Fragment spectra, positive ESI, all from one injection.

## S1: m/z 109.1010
55.0547 8 C4H7+ (loss of C4H6)
67.0545 98 C5H7+ (loss of C3H6)
69.0701 3
79.0542 8 C6H7+ (loss of C2H6)
81.0335 2
81.0699 27 C6H9+ (loss of C2H4)
87.0039 17
100.0240 3
105.0032 6
107.0853 3
109.1010 100 precursor
Call: Composition C8H13+; not identified further. (p = 1.00). RT 3.2 min.

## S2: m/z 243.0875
172.0866 18 C10H10N3+ (loss of C2HNO2)
174.1022 1
198.0658 3 C11H8N3O+ (loss of CH3NO)
200.0815 5 C11H10N3O+ (loss of HNCO)
216.0765 15 C11H10N3O2+ (loss of HCN)
217.0796 1
243.0873 100 precursor
Call: [M+H]+ of C12H10N4O2: lumichrome, Cc1cc2nc3[nH]c(=O)[nH]c(=O)c3nc2cc1C. (p = 0.95). RT 3.2 min.
Possible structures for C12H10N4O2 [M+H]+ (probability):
- lumichrome, Cc1cc2nc3[nH]c(=O)[nH]c(=O)c3nc2cc1C 0.95
- other 0.05

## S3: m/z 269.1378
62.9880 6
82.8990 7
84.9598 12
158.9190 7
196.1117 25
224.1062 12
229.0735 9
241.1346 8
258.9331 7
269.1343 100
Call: Unknown. RT 3.2 min.

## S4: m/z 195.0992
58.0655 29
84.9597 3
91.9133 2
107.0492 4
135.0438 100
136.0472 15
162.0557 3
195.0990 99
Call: Not annotated. RT 3.2 min.

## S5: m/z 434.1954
70.0652 26 C4H8N+
71.0855 6 C5H11+
72.0809 8 C4H10N+
76.0217 35 C2H6NS+
84.0442 6 C4H6NO+
86.0965 8 C5H12N+
91.9101 7
99.0803 13 C6H11O+
110.0704 6 C5H8N3+
127.1116 28 C8H15O+
130.0496 8 C5H8NO3+
159.0837 100 C8H15OS+
162.0216 39 C5H8NO3S+
179.0482 43
179.7998 6
181.9889 7
287.1414 71 C13H23N2O3S+ (loss of C5H9NO4)
359.1616 7
Call: Likely formula C18H31N3O7S ([M+H]+, ion C18H32N3O7S+). Class: Carboxylic acids and derivatives. (p = 0.95). RT 3.3 min.
Possible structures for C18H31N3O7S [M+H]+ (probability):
- CCCCCC(=O)CCSCC(NC(=O)CCC(N)C(=O)O)C(=O)NCC(=O)O (in silico) 0.21
- other 0.79

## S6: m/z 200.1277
72.0809 7 C4H10N+ (loss of C6H8O3)
74.0966 20 C4H12N+ (loss of C6H6O3)
84.9598 3
95.0854 6 C7H11+ (loss of C3H7NO3)
96.0806 12 C6H10N+ (loss of C4H8O3)
100.0753 4
112.1118 29 C7H14N+ (loss of C3H4O3)
136.1120 2
154.1223 100 C9H16NO+ (loss of CH2O2)
155.1256 2
158.1171 22 C8H16NO2+ (loss of C2H2O)
159.1204 2
176.9803 10
200.1277 52 precursor
Call: Likely formula C10H17NO3 ([M+H]+, ion C10H18NO3+). (p = 0.97). RT 3.3 min.
Possible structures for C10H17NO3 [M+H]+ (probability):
- CC(=O)CC(C)=NC(C(=O)O)C(C)C (in silico) 0.15
- other 0.85

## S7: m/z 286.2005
60.0812 12 C3H10N+
85.0284 100 C4H5O2+
97.1011 6 C7H13+ (loss of C8H15NO4)
144.1017 3
227.1277 13 C12H19O4+ (loss of C3H9N)
286.2003 42 precursor
Call: Composition C15H28NO4+; not identified further. Class: Fatty Acyls. (p = 1.00). RT 3.4 min.

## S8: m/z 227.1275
69.0701 62 C5H9+ (loss of C7H10O4)
71.0493 10 C4H7O+ (loss of C8H12O3)
93.0700 9 C7H9+ (loss of C5H10O4)
95.0852 9 C7H11+ (loss of C5H8O4)
107.0855 25 C8H11+ (loss of C4H8O4)
109.0645 100 C7H9O+ (loss of C5H10O3)
119.0488 10 C8H7O+ (loss of C4H12O3)
121.1008 99 C9H13+ (loss of C3H6O4)
125.0959 12 C8H13O+ (loss of C4H6O3)
135.0806 12 C9H11O+ (loss of C3H8O3)
138.1036 9
139.1115 30 C9H15O+ (loss of C3H4O3)
149.0958 34 C10H13O+ (loss of C2H6O3)
153.0541 24 C8H9O3+ (loss of C4H10O)
167.1064 72 C10H15O2+ (loss of C2H4O2)
177.0900 46 C11H13O2+ (loss of CH6O2)
195.1007 27 C11H15O3+ (loss of CH4O)
227.1278 13 precursor
Call: Likely formula C12H18O4 ([M+H]+, ion C12H19O4+). (p = 0.92). RT 3.4 min.

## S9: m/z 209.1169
59.0494 7 C3H7O+ (loss of C9H10O2)
91.0542 12 C7H7+ (loss of C5H10O3)
107.0852 38 C8H11+ (loss of C4H6O3)
119.0491 100 C8H7O+ (loss of C4H10O2)
121.1010 24 C9H13+ (loss of C3H4O3)
135.0796 19 C9H11O+ (loss of C3H6O2)
149.0597 26 C9H9O2+ (loss of C3H8O)
149.0958 40 C10H13O+ (loss of C2H4O2)
151.0752 25 C9H11O2+ (loss of C3H6O)
153.0550 39 C8H9O3+ (loss of C4H8)
167.0700 10 C9H11O3+ (loss of C3H6)
176.9803 10
177.0908 67 C11H13O2+ (loss of CH4O)
185.9273 6
186.9649 25
197.8995 6
203.9379 26
209.1168 71 precursor
Call: Composition C12H17O3+; not identified further. (p = 1.00). RT 3.4 min.

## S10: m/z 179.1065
54.0549 3
56.9651 5
58.0656 8
69.0337 18 C4H5O+ (loss of C7H10O)
88.0221 4
91.0540 6 C7H7+ (loss of C4H8O2)
93.0698 5 C7H9+ (loss of C4H6O2)
109.0648 8 C7H9O+ (loss of C4H6O)
119.0491 26 C8H7O+ (loss of C3H8O)
121.0647 100 C8H9O+ (loss of C3H6O)
133.1012 30 C10H13+ (loss of CH2O2)
143.0854 16 C11H11+ (loss of 2 H2O)
155.9745 16
161.0963 17 C11H13O+ (loss of H2O)
162.0547 40
174.9847 34
179.1061 24 precursor
Call: Composition C11H15O2+; not identified further. (p = 0.99). RT 3.5 min.

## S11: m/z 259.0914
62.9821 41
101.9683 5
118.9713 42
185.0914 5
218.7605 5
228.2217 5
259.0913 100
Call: No annotation. RT 3.5 min.

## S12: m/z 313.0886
91.9125 10
155.0310 30 C5H8NaO4+ (loss of C7H10O4)
159.0651 27 C7H11O4+ (loss of C5H7NaO4)
181.0466 26 C7H10NaO4+ (loss of C5H8O4)
283.7725 7
313.0886 100 precursor
Call: Likely formula C12H18O8 ([M+Na]+, ion C12H18NaO8+). (p = 0.97). RT 3.6 min.
Possible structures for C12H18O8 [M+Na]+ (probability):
- COC(=O)CCC(=O)OCCOC(=O)CCC(=O)OC 0.17
- 2-(2-acetyloxypropanoyloxy)ethyl 2-acetyloxypropanoate, CC(=O)OC(C)C(=O)OCCOC(=O)C(C)OC(C)=O 0.11
- 2,3-diacetyloxypropyl 2-acetyloxypropanoate, CC(=O)OCC(COC(=O)C(C)OC(C)=O)OC(C)=O 0.10
- 2-(3-acetyloxypropanoyloxy)ethyl 3-acetyloxypropanoate, CC(=O)OCCC(=O)OCCOC(=O)CCOC(C)=O 0.09
- other 0.53

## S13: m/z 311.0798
68.0497 6
92.0493 6 C6H6N+
108.0442 35 C6H6NO+
127.0499 2 C5H7N2O2+ (loss of C7H8N2O2S)
154.0610 3 C6H8N3O2+ (loss of C6H7NO2S)
155.0686 5
156.0111 62 C6H6NO2S+ (loss of C6H9N3O2)
156.0765 78 C6H10N3O2+ (loss of C6H5NO2S)
157.0803 2
173.0580 3
218.0227 13 C6H8N3O4S+ (loss of C6H7N)
230.0793 3
236.0333 2
245.1028 18 C12H13N4O2+ (loss of H2O2S)
311.0798 100 precursor
Call: [M+H]+ of Sulfadimethoxine (C12H14N4O4S); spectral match. COc1cc(NS(=O)(=O)c2ccc(N)cc2)nc(OC)n1 Could also be Sulfadoxine (COc1ncnc(NS(=O)(=O)c2ccc(N)cc2)c1OC). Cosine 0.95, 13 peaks. RT 3.6 min.

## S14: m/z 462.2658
126.0218 100 C2H8NO3S+
145.1010 9 C11H13+
147.1168 20 C11H15+
159.1166 39 C12H15+
161.1322 31 C12H17+
173.1327 8 C13H17+
175.1478 9 C13H19+
185.1328 20 C14H17+
199.1479 25 C15H19+
208.0636 29 C7H14NO4S+
209.1325 10 C16H17+
213.1642 22 C16H21+
223.1483 16 C17H19+
241.1574 8
241.1955 7
319.2413 25 C24H31+ (loss of C2H9NO4S)
337.2520 52 C24H33O+ (loss of C2H7NO3S)
462.2693 51 precursor
Call: Level 3: related to the [M+H-2H2O]+ ion of taurohyocholic acid, CC(CCC(=O)NCCS(=O)(=O)O)C1CCC2C3C(O)C(O)C4CC(O)CCC4(C)C3CCC12C, with -H2O (-18.0106 Da). Ion formula C26H40NO4S+. The scaffold is a hypothesis. RT 3.8 min.

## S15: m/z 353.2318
55.0546 27 C4H7+
71.0858 30 C5H11+
81.0698 13 C6H9+
83.0491 29 C5H7O+
91.0542 19 C7H7+
93.0696 24 C7H9+
99.0803 17 C6H11O+
101.0596 97 C5H9O2+
111.0439 100 C6H7O2+
119.0853 24 C9H11+
129.0544 48 C6H9O3+
147.0650 19 C6H11O4+
157.1010 16 C12H13+ (loss of C8H20O5)
173.1324 14 C13H17+ (loss of C7H16O5)
181.0863 21 C10H13O3+ (loss of C10H20O2)
185.0961 15 C13H13O+ (loss of C7H20O4)
189.1633 24 C14H21+ (loss of C6H12O5)
317.2107 23 C20H29O3+ (loss of 2 H2O)
Call: Composition C20H33O5+; not identified further. (p = 1.00). RT 3.8 min.

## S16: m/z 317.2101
55.0547 35 C4H7+
83.0492 33 C5H7O+
101.0595 100 C5H9O2+
111.0439 99 C6H7O2+
117.0698 30 C9H9+
121.0646 88 C8H9O+ (loss of C12H20O2)
129.0544 42 C6H9O3+ (loss of C14H20)
131.0854 19 C10H11+ (loss of C10H18O3)
133.1009 18
135.0801 15
169.1010 14 C13H13+ (loss of C7H16O3)
173.1324 33
181.0855 47 C10H13O3+ (loss of C10H16)
189.1637 34
215.1427 33
253.1941 15
299.1991 27 C20H27O2+ (loss of H2O)
317.2104 65 precursor
Call: Level 3: related to the [M+H]+ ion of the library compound, CCC=CCC(O)C=CC1C(O)CC2OC(=CCCCC(=O)O)CC21, with -H2O2 (-34.0055 Da). Formula C20H28O3, [M+H]+. The link is tentative. May be an in-source fragment of S15. RT 3.9 min.

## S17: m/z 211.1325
75.0441 11 C3H7O2+ (loss of C9H12O)
81.0334 8 C5H5O+ (loss of C7H14O2)
83.0486 7 C5H7O+ (loss of C7H12O2)
84.9596 16
95.0491 53 C6H7O+ (loss of C6H12O2)
95.0854 25 C7H11+ (loss of C5H8O3)
109.1011 31 C8H13+ (loss of C4H6O3)
119.0852 9 C9H11+ (loss of C3H8O3)
121.0642 13 C8H9O+ (loss of C4H10O2)
123.1165 100 C9H15+ (loss of C3H4O3)
137.0961 56 C9H13O+ (loss of C3H6O2)
139.0743 10 C8H11O2+ (loss of C4H8O)
147.0800 41 C10H11O+ (loss of C2H8O2)
151.1113 13 C10H15O+ (loss of C2H4O2)
161.0955 9 C11H13O+ (loss of CH6O2)
179.1064 91 C11H15O2+ (loss of CH4O)
193.1223 7 C12H17O2+ (loss of H2O)
195.2406 8
Call: Composition C12H19O3+; not identified further. (p = 1.00). RT 3.9 min.

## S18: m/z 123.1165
57.0703 7 C4H9+ (loss of C5H6)
67.0545 13 C5H7+ (loss of C4H8)
72.9373 11
79.0179 5
79.0544 8 C6H7+ (loss of C3H8)
80.0495 2
81.0699 100 C6H9+ (loss of C3H6)
82.0140 5
90.9477 6
95.0490 7
95.0854 19 C7H11+ (loss of C2H4)
100.0240 19
107.0604 2
118.0347 5
123.1166 68 precursor
Call: Composition C9H15+; not identified further. (p = 1.00). RT 3.9 min.

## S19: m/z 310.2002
60.0811 6 C3H10N+
79.0542 4
85.0284 100 C4H5O2+
93.0698 6 C7H9+
121.1011 11 C9H13+ (loss of C8H15NO4)
131.0853 3
144.1018 2
149.0963 5 C10H13O+ (loss of C7H15NO3)
251.1269 6 C14H19O4+ (loss of C3H9N)
310.2004 29 precursor
Call: [M+H]+ of CAR 10:3, C17H27NO4 (rule-based lipid annotation). Double-bond position and branching are not determined. RT 3.9 min.

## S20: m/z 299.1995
117.0696 16 C9H9+ (loss of C11H18O2)
129.0693 17 C10H9+ (loss of C10H18O2)
131.0853 15 C10H11+ (loss of C10H16O2)
143.0855 13 C11H11+ (loss of C9H16O2)
155.0854 14 C12H11+ (loss of C8H16O2)
169.1011 26 C13H13+ (loss of C7H14O2)
173.1320 12 C13H17+ (loss of C7H10O2)
183.1164 16 C14H15+ (loss of C6H12O2)
185.0960 18 C13H13O+ (loss of C7H14O)
197.1315 12 C15H17+ (loss of C5H10O2)
199.1480 12 C15H19+ (loss of C5H8O2)
211.1114 15 C15H15O+ (loss of C5H12O)
215.1423 35 C15H19O+ (loss of C5H8O)
229.1221 14 C15H17O2+ (loss of C5H10)
239.1789 13 C18H23+ (loss of C2H4O2)
253.1948 31 C19H25+ (loss of CH2O2)
281.1881 24
299.2001 100 precursor
Call: Composition C20H27O2+; not identified further. (p = 1.00). RT 3.9 min.

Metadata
Organism or sample type: Mus musculus
Mass spectrometer: Q Exactive
Preparation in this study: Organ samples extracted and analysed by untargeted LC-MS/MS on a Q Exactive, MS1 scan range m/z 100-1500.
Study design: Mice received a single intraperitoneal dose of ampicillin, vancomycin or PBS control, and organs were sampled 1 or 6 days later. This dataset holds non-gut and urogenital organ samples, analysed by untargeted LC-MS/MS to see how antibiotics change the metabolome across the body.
This injection: material: lung; sex: female
Study: ABX 3D Mouse Plates 22-28
